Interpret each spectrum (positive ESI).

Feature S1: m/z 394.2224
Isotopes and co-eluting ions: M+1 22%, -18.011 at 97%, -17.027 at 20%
(55.0077; 10) / (135.0807; 37) <C9H11O+> / (209.1172; 100) <C12H17O3+ (*C(C)(C)c1ccc(OCC(O)CO)cc1)> / (226.1322; 10) / (315.9838; 10)
Annotation: [M+NH4]+ of C21H28O6: Bisphenol A bis(2,3-dihydroxypropyl) ether, CC(C)(c1ccc(OCC(O)CO)cc1)c1ccc(OCC(O)CO)cc1. Likely class: Benzene and substituted derivatives. (p = 0.90). tR 2.4 min.
Candidates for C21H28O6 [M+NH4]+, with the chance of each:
  0.90 Bisphenol A bis(2,3-dihydroxypropyl) ether, CC(C)(c1ccc(OCC(O)CO)cc1)c1ccc(OCC(O)CO)cc1
  0.10 none of these

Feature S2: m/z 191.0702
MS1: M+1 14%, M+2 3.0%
(135.0806; 4) <C9H11O+ (loss of C2O2)> / (149.0233; 100) <C8H5O3+ (loss of C3H6)> / (167.0553; 12)
Annotation: Composition C11H11O3+; not identified further. (p = 0.99). tR 2.6 min.
Candidates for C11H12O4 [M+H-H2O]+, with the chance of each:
  0.40 2-propoxycarbonylbenzoic acid, CCCOC(=O)c1ccccc1C(=O)O
  0.60 none of these

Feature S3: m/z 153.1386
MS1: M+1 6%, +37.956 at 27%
(72.0814; 1) <C4H10N+ (loss of C5H7N)> / (73.9556; 1) / (83.0610; 2) <C4H7N2+ (loss of C5H10)> / (96.1110; 1) / (108.0813; 2) <C7H10N+ (loss of C2H7N)> / (109.0765; 2) <C6H9N2+ (loss of C3H8)> / (124.0995; 5) / (153.1386; 100) <precursor>
Annotation: Composition C9H17N2+; not identified further. (p = 0.99). tR 2.6 min.

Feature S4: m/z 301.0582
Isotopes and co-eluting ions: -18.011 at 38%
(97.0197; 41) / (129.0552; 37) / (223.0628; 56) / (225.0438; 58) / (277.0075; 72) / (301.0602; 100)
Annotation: No confident match or formula. tR 2.7 min.

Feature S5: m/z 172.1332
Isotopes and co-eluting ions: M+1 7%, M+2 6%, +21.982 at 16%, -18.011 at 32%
(68.0191; 17) / (72.0820; 22) <C4H10N+ (loss of C5H8O2)> / (98.9394; 19) / (124.8334; 20) / (154.1224; 100) <C9H16NO+ (loss of H2O)> / (172.1332; 75) <precursor>
Annotation: Composition C9H18NO2+; not identified further. (p = 0.97). tR 2.7 min.

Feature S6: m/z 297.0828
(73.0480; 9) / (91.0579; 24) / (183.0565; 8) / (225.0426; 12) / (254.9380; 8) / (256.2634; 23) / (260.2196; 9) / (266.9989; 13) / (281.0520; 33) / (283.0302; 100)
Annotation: Not annotated. tR 3.1 min.

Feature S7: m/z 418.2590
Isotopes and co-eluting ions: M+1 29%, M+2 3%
(66.0817; 12) / (117.0549; 26) <C5H9O3+> / (135.0807; 57) <C9H11O+> / (153.0527; 11) / (173.0969; 13) <C12H13O+> / (191.1065; 100) <C12H15O2+> / (198.0805; 14) / (202.9653; 13) / (209.1172; 46) <C12H17O3+> / (318.7498; 13)
Annotation: Ion C24H36NO5+, likely [M+NH4]+ of C24H32O5; structure open. Likely class: Benzene and substituted derivatives. (p = 0.97). tR 3.1 min.
Candidates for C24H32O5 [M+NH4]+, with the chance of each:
  0.27 CCCOCC(O)COc1ccc(C(C)(C)c2ccc(OCC3CO3)cc2)cc1
  0.16 CC(C)OCC(O)COc1ccc(C(C)(C)c2ccc(OCC3CO3)cc2)cc1 (in silico)
  0.57 none of these

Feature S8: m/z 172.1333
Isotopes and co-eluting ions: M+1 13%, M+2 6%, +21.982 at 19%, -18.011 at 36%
(69.9268; 21) / (76.0767; 28) <C3H10NO+ (loss of C6H8O)> / (86.0602; 21) <C4H8NO+ (loss of C5H10O)> / (111.1354; 23) / (154.1229; 100) <C9H16NO+ (loss of H2O)> / (172.1332; 77) <precursor>
Annotation: Composition C9H18NO2+; not identified further. (p = 0.99). tR 3.5 min.
Candidates, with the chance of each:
  0.06 1,4-dimethylcyclohex-3-ene-1-carboxylic acid, CC1=CCC(C)(C(=O)O)CC1 as [M+NH4]+
  0.05 1-(2-hydroxy-2-methylbutyl)pyrrolidin-2-one, CCC(C)(O)CN1CCCC1=O as [M+H]+
  0.89 none of these

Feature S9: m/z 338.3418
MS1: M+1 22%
(55.0551; 19) <C4H7+> / (57.0708; 55) <C4H9+> / (69.0706; 41) <C5H9+> / (71.0863; 43) <C5H11+> / (81.0705; 38) <C6H9+> / (83.0861; 62) <C6H11+> / (95.0860; 51) <C7H11+> / (97.1017; 82) <C7H13+> / (100.0762; 22) <C5H10NO+> / (109.1016; 28) <C8H13+> / (111.0806; 20) <C7H11O+> / (111.1171; 44) <C8H15+> / (114.0916; 29) <C6H12NO+> / (121.1012; 20) <C9H13+> / (128.1073; 21) <C7H14NO+> / (135.1170; 48) <C10H15+> / (142.1238; 22) <C8H16NO+ (loss of C14H28)> / (256.2643; 24) <C16H34NO+ (loss of C6H10)> / (299.0623; 77) / (303.3040; 27) <C22H39+ (loss of H2O + NH3)> / (321.3140; 49) / (338.3410; 100) <precursor>
Annotation: [M+H]+ of FA 22:1 amide, C22H43NO. (p = 0.91). tR 3.6 min.

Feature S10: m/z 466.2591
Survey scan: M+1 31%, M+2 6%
(60.0051; 9) / (91.0546; 30) <C7H7+> / (135.0806; 35) <C9H11O+> / (141.0637; 10) / (191.1068; 100) <C12H15O2+> / (209.1170; 40) <C12H17O3+> / (216.8293; 12) / (337.9684; 16) / (377.9416; 13)
Annotation: Ion C28H36NO5+, likely [M+NH4]+ of C28H32O5; structure open. Likely class: Benzene and substituted derivatives. (p = 0.91). tR 3.6 min.
Candidates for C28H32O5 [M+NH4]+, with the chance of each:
  0.19 CC(C)(c1ccc(OCC(O)COCc2ccccc2)cc1)c1ccc(OCC2CO2)cc1 (in silico)
  0.81 none of these

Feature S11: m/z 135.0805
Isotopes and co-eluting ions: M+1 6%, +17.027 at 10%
(67.0552; 6) <C5H7+ (loss of C4H4O)> / (93.0375; 13) / (94.9333; 5) / (95.0495; 9) <C6H7O+ (loss of C3H4)> / (107.0498; 61) <C7H7O+ (loss of C2H4)> / (124.9734; 5) / (135.0806; 100) <precursor>
Annotation: Composition C9H11O+; not identified further. (p = 1.00). tR 3.6 min.
Candidates, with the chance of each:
  0.15 1-phenoxypropan-2-ol, CC(O)COc1ccccc1 as [M+H-H2O]+
  0.05 anol, CC=Cc1ccc(O)cc1 as [M+H]+
  0.80 none of these

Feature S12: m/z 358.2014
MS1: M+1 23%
(60.0396; 4) / (62.0320; 4) / (135.0805; 12) <C9H11O+> / (137.1626; 5) / (161.0955; 20) / (174.0129; 5) / (191.1068; 100) <C12H15O2+ (loss of C9H13NO2)> / (267.9941; 4) / (300.0623; 8) / (317.2219; 4)
Annotation: Composition C21H28NO4+; not identified further. This ion alone may not settle the call. (p = 0.96). tR 3.7 min.

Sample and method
Organism: Homo sapiens
Acquired on: Thermo Scientific Q Exactive Orbitrap
Sample metadata: method: lipidomics positive mode; material: cerebrospinal fluid; treatment: intracerebroventricular transplantation of allogeneic neural stem cells; clinical group: secondary progressive multiple sclerosis; time: run-in start (before transplantation); time group: START
Project: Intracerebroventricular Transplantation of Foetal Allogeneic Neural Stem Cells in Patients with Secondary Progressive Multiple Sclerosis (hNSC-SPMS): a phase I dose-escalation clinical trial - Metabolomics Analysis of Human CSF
